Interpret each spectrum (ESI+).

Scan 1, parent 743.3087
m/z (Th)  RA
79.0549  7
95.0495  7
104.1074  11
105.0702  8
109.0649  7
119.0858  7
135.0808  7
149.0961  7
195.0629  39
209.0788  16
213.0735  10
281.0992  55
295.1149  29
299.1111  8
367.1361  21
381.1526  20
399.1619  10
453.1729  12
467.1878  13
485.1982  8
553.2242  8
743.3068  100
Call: Likely formula C33H52O17 ([M+Na]+, ion C33H52NaO17+). Likely class: Carboxylic acids and derivatives. RT 573 s.
Possible structures for C33H52O17 [M+Na]+ (probability): COC(=O)CC(C)OC(=O)CC(C)OC(=O)CC(C)OC(=O)CC(C)OC(=O)CC(C)OC(=O)CC(C)OC(=O)CC(C)OC(=O)CC(C)O (in silico) (0.16) | not listed (0.84)
Annotated peaks: 79.0549 = C6H7+ | 95.0495 = C6H7O+ | 105.0702 = C8H9+ | 109.0649 = C7H9O+ | 119.0858 = C9H11+ | 135.0808 = C9H11O+ | 149.0961 = C10H13O+ | 195.0629 = C8H12NaO4+ | 209.0788 = C9H14NaO4+ | 213.0735 = C8H14NaO5+ | 281.0992 = C12H18NaO6+ | 295.1149 = C13H20NaO6+ | 299.1111 = C12H20NaO7+ | 367.1361 = C16H24NaO8+ | 381.1526 = C17H26NaO8+ | 399.1619 = C17H28NaO9+ | 453.1729 = C20H30NaO10+ | 467.1878 = C21H32NaO10+ | 485.1982 = C21H34NaO11+ | 553.2242 = C25H38NaO12+ (loss of C8H14O5) | 743.3068 = C33H52NaO17+ precursor

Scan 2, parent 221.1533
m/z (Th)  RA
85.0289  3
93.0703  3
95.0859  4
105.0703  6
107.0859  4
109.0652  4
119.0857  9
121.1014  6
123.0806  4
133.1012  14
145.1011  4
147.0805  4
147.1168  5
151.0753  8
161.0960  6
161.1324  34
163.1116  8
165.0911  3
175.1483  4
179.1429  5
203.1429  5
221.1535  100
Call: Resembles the [M+H-H2O]+ spectrum of Walleminone (C=C1CC(O)C(O)C(C)C(=O)CC2C1CC2(C)C, m/z 235.1693); the precursor differs by -CH2. Ion formula C14H21O2+. The link is tentative. RT 574 s.
Annotated peaks: 93.0703 = C7H9+ (loss of C7H12O2) | 95.0859 = C7H11+ (loss of C7H10O2) | 105.0703 = C8H9+ (loss of C6H12O2) | 107.0859 = C8H11+ (loss of C6H10O2) | 109.0652 = C7H9O+ (loss of C7H12O) | 119.0857 = C9H11+ (loss of C5H10O2) | 121.1014 = C9H13+ (loss of C5H8O2) | 123.0806 = C8H11O+ (loss of C6H10O) | 147.1168 = C11H15+ (loss of C3H6O2) | 151.0753 = C9H11O2+ (loss of C5H10) | 161.0960 = C11H13O+ (loss of C3H8O) | 161.1324 = C12H17+ (loss of C2H4O2) | 163.1116 = C11H15O+ (loss of C3H6O) | 165.0911 = C10H13O2+ (loss of C4H8) | 175.1483 = C13H19+ (loss of CH2O2) | 203.1429 = C14H19O+ (loss of H2O) | 221.1535 = C14H21O2+ precursor

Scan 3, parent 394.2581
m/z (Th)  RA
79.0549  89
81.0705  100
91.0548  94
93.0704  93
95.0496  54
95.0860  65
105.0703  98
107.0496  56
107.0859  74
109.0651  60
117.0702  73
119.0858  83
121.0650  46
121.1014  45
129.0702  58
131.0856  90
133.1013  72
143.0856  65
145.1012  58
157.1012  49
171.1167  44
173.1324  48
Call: Likely formula C22H32O5 ([M+NH4]+, ion C22H36NO5+). RT 582 s.
Annotated peaks: 79.0549 = C6H7+ | 81.0705 = C6H9+ | 91.0548 = C7H7+ | 93.0704 = C7H9+ | 95.0496 = C6H7O+ | 95.0860 = C7H11+ | 105.0703 = C8H9+ | 107.0496 = C7H7O+ | 107.0859 = C8H11+ | 109.0651 = C7H9O+ | 117.0702 = C9H9+ | 119.0858 = C9H11+ | 121.0650 = C8H9O+ | 121.1014 = C9H13+ | 129.0702 = C10H9+ | 131.0856 = C10H11+ | 143.0856 = C11H11+ | 157.1012 = C12H13+ | 171.1167 = C13H15+ | 173.1324 = C13H17+

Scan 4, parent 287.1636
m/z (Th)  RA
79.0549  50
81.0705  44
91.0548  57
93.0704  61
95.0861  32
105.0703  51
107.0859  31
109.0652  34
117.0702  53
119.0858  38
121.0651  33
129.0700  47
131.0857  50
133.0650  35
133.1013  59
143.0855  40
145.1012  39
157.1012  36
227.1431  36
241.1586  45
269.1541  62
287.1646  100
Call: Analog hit: 9-hydroxy-1,4a-dimethyl-7-propan-2-yl-2,3,4,9,10,10a-hexahydrophenanthrene-1-carboxylic acid | CC(C)c1ccc2c(c1)C(O)CC1C(C)(C(=O)O)CCCC21C | [M+H]+ | delta -30.0470 | -C2H6. Likely C18H22O3, observed as [M+H]+. The scaffold is a hypothesis. RT 586 s.
Annotated peaks: 79.0549 = C6H7+ | 81.0705 = C6H9+ | 91.0548 = C7H7+ (loss of C11H16O3) | 93.0704 = C7H9+ (loss of C11H14O3) | 95.0861 = C7H11+ (loss of C11H12O3) | 105.0703 = C8H9+ (loss of C10H14O3) | 107.0859 = C8H11+ (loss of C10H12O3) | 117.0702 = C9H9+ (loss of C9H14O3) | 119.0858 = C9H11+ (loss of C9H12O3) | 121.0651 = C8H9O+ (loss of C10H14O2) | 129.0700 = C10H9+ (loss of C8H14O3) | 131.0857 = C10H11+ (loss of C8H12O3) | 133.0650 = C9H9O+ (loss of C9H14O2) | 143.0855 = C11H11+ (loss of C7H12O3) | 157.1012 = C12H13+ (loss of C6H10O3) | 287.1646 = C18H23O3+ precursor

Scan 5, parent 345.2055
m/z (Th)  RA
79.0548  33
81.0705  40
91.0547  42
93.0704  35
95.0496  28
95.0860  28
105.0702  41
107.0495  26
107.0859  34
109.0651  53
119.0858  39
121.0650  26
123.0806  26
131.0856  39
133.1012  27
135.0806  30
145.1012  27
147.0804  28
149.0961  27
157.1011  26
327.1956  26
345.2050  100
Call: Ion formula C21H29O4+; adduct and structure open. RT 586 s.
Annotated peaks: 79.0548 = C6H7+ | 81.0705 = C6H9+ | 91.0547 = C7H7+ | 93.0704 = C7H9+ | 95.0496 = C6H7O+ | 95.0860 = C7H11+ | 105.0702 = C8H9+ | 107.0495 = C7H7O+ | 107.0859 = C8H11+ | 109.0651 = C7H9O+ | 119.0858 = C9H11+ | 121.0650 = C8H9O+ | 123.0806 = C8H11O+ | 131.0856 = C10H11+ | 135.0806 = C9H11O+ | 149.0961 = C10H13O+ (loss of C11H16O3) | 157.1011 = C12H13+ (loss of C9H16O4) | 327.1956 = C21H27O3+ (loss of H2O) | 345.2050 = C21H29O4+ precursor

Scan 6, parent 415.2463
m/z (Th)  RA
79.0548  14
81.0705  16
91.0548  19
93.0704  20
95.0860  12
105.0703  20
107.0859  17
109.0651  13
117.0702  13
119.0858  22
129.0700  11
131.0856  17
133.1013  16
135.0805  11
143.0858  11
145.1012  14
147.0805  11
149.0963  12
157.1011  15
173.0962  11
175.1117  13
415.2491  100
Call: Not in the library, but it fragments like Canrenoic acid (CC12CCC(=O)C=C1C=CC1C2CCC2(C)C1CCC2(O)CCC(=O)O) offset by +56.0262 = +C3H4O. Likely C25H34O5, observed as [M+H]+. The link is tentative. RT 587 s.
Annotated peaks: 79.0548 = C6H7+ | 81.0705 = C6H9+ | 91.0548 = C7H7+ | 93.0704 = C7H9+ | 95.0860 = C7H11+ | 105.0703 = C8H9+ | 107.0859 = C8H11+ | 109.0651 = C7H9O+ | 117.0702 = C9H9+ | 119.0858 = C9H11+ | 129.0700 = C10H9+ | 131.0856 = C10H11+ | 135.0805 = C9H11O+ | 143.0858 = C11H11+ | 149.0963 = C10H13O+ | 157.1011 = C12H13+ | 173.0962 = C12H13O+ | 175.1117 = C12H15O+ | 415.2491 = C25H35O5+ precursor

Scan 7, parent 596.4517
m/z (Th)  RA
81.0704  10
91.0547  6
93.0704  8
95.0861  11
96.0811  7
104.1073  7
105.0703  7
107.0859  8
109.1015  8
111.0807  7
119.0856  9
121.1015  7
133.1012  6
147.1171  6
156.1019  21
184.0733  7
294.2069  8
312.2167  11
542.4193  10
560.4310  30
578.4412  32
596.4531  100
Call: Ion formula C34H62NO7+; adduct and structure open. RT 587 s.
Annotated peaks: 81.0704 = C6H9+ | 91.0547 = C7H7+ | 93.0704 = C7H9+ | 95.0861 = C7H11+ | 96.0811 = C6H10N+ | 104.1073 = C5H14NO+ | 105.0703 = C8H9+ | 107.0859 = C8H11+ | 109.1015 = C8H13+ | 111.0807 = C7H11O+ | 119.0856 = C9H11+ | 121.1015 = C9H13+ | 147.1171 = C11H15+ | 156.1019 = C8H14NO2+ | 184.0733 = C9H12O4+• | 294.2069 = C17H28NO3+ | 312.2167 = C17H30NO4+ | 542.4193 = C34H56NO4+ (loss of 3 H2O) | 560.4310 = C34H58NO5+ (loss of 2 H2O) | 578.4412 = C34H60NO6+ (loss of H2O) | 596.4531 = C34H62NO7+ precursor

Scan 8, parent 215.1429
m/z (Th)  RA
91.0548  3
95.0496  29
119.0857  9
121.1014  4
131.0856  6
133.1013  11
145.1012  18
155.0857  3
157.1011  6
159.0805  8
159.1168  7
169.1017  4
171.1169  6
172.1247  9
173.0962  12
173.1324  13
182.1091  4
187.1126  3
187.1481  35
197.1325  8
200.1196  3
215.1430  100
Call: Ion formula C15H19O+; adduct and structure open. Likely class: Prenol lipids. RT 590 s.
Annotated peaks: 91.0548 = C7H7+ (loss of C8H12O) | 95.0496 = C6H7O+ (loss of C9H12) | 119.0857 = C9H11+ (loss of C6H8O) | 121.1014 = C9H13+ (loss of C6H6O) | 131.0856 = C10H11+ (loss of C5H8O) | 155.0857 = C12H11+ (loss of C3H8O) | 157.1011 = C12H13+ (loss of C3H6O) | 159.0805 = C11H11O+ (loss of C4H8) | 159.1168 = C12H15+ (loss of C3H4O) | 169.1017 = C13H13+ (loss of C2H6O) | 171.1169 = C13H15+ (loss of C2H4O) | 172.1247 = C13H16+• | 173.0962 = C12H13O+ (loss of C3H6) | 173.1324 = C13H17+ (loss of C2H2O) | 182.1091 = C14H14+• | 187.1126 = C13H15O+ (loss of C2H4) | 187.1481 = C14H19+ (loss of CO) | 197.1325 = C15H17+ (loss of H2O) | 215.1430 = C15H19O+ precursor

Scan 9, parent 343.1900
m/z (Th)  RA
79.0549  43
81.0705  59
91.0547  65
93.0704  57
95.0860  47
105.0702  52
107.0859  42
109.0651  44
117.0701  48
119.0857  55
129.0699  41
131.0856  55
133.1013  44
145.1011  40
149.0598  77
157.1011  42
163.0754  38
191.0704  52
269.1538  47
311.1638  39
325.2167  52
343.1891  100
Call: Ion formula C21H27O4+; adduct and structure open. RT 590 s.
Annotated peaks: 79.0549 = C6H7+ | 81.0705 = C6H9+ | 91.0547 = C7H7+ | 93.0704 = C7H9+ | 95.0860 = C7H11+ | 105.0702 = C8H9+ | 107.0859 = C8H11+ | 109.0651 = C7H9O+ | 117.0701 = C9H9+ | 119.0857 = C9H11+ | 129.0699 = C10H9+ | 131.0856 = C10H11+ | 149.0598 = C9H9O2+ (loss of C12H18O2) | 157.1011 = C12H13+ (loss of C9H14O4) | 163.0754 = C10H11O2+ (loss of C11H16O2) | 191.0704 = C11H11O3+ (loss of C10H16O) | 269.1538 = C18H21O2+ (loss of C3H6O2) | 311.1638 = C20H23O3+ (loss of CH4O) | 343.1891 = C21H27O4+ precursor

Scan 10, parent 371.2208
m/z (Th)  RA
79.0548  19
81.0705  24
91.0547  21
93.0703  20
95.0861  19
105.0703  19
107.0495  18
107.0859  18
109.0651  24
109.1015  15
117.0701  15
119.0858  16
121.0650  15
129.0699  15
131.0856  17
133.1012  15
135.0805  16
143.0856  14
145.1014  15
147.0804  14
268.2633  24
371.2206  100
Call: Ion formula C23H31O4+; adduct and structure open. RT 592 s.
Annotated peaks: 79.0548 = C6H7+ | 81.0705 = C6H9+ | 91.0547 = C7H7+ | 93.0703 = C7H9+ | 95.0861 = C7H11+ | 105.0703 = C8H9+ | 107.0495 = C7H7O+ | 107.0859 = C8H11+ | 109.0651 = C7H9O+ | 109.1015 = C8H13+ | 117.0701 = C9H9+ | 119.0858 = C9H11+ | 121.0650 = C8H9O+ | 129.0699 = C10H9+ | 131.0856 = C10H11+ | 135.0805 = C9H11O+ | 143.0856 = C11H11+ | 371.2206 = C23H31O4+ precursor

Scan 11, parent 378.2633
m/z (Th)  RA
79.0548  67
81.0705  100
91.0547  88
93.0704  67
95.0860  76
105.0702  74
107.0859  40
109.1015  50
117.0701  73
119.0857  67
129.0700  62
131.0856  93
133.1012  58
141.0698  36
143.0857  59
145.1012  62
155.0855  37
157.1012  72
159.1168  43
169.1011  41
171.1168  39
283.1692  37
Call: Ion formula C22H36NO4+; adduct and structure open. RT 593 s.
Annotated peaks: 79.0548 = C6H7+ | 81.0705 = C6H9+ | 91.0547 = C7H7+ | 93.0704 = C7H9+ | 95.0860 = C7H11+ | 105.0702 = C8H9+ | 107.0859 = C8H11+ | 109.1015 = C8H13+ | 117.0701 = C9H9+ | 119.0857 = C9H11+ | 129.0700 = C10H9+ | 131.0856 = C10H11+ | 141.0698 = C11H9+ | 143.0857 = C11H11+ | 155.0855 = C12H11+ | 157.1012 = C12H13+ | 159.1168 = C12H15+ | 169.1011 = C13H13+ | 171.1168 = C13H15+ | 283.1692 = C19H23O2+ (loss of C3H13NO2)

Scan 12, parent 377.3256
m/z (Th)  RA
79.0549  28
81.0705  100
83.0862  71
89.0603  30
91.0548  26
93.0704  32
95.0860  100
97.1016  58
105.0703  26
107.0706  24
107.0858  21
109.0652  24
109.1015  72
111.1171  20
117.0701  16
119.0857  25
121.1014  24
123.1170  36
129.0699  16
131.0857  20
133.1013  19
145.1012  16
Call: Likely formula C21H44O5 ([M+H]+, ion C21H45O5+). RT 594 s.
Annotated peaks: 79.0549 = C6H7+ | 81.0705 = C6H9+ | 83.0862 = C6H11+ | 91.0548 = C7H7+ | 93.0704 = C7H9+ | 95.0860 = C7H11+ | 97.1016 = C7H13+ | 105.0703 = C8H9+ | 107.0706 = C4H11O3+ | 107.0858 = C8H11+ | 109.0652 = C7H9O+ | 109.1015 = C8H13+ | 111.1171 = C8H15+ | 117.0701 = C9H9+ | 119.0857 = C9H11+ | 121.1014 = C9H13+ | 123.1170 = C9H15+ | 131.0857 = C10H11+

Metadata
Source given for the study: environmental samples
Acquired on: Q Exactive
Study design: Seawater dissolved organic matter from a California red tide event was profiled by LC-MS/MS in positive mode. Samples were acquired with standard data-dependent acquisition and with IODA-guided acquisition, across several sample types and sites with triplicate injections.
Preparation in this study: Seawater organic matter extracted (PPL solid phase extraction); LC-MS/MS on Q Exactive, positive mode, DDA versus IODA acquisition.
This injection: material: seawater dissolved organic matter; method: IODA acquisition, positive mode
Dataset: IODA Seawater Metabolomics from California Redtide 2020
